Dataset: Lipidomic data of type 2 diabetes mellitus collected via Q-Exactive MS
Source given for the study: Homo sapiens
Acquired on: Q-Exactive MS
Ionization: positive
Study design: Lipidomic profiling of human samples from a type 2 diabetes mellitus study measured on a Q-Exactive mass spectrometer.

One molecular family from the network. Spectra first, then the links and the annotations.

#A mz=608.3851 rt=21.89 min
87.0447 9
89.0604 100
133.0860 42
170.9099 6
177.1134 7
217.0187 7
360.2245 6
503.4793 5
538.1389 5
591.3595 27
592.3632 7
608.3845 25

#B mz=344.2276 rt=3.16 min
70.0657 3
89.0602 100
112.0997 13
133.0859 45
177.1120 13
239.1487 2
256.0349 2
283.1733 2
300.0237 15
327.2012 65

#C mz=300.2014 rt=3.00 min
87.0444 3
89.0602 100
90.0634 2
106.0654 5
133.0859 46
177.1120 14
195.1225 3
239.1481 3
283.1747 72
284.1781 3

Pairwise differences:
B vs C: delta m/z 44.0262, +C2H4O
A vs C: delta m/z 308.1837, +C14H28O7

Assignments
B: [M+NH4]+ of C14H30O8: heptaethylene glycol, OCCOCCOCCOCCOCCOCCOCCO. Likely class: Organooxygen compounds.
C: Peaks explained: 133.0859 C6H13O3+, 89.0602 C4H9O2+. [M+NH4]+ of C12H26O7: Hexaethylene glycol, OCCOCCOCCOCCOCCOCCO. Estimated probability 0.94.
A: Level 3: C26H54O14 | [M+NH4]+ | HO-PEG13-OH or isomer | OCCOCCOCCOCCOCCOCCOCCOCCOCCOCCOCCOCCOCCO
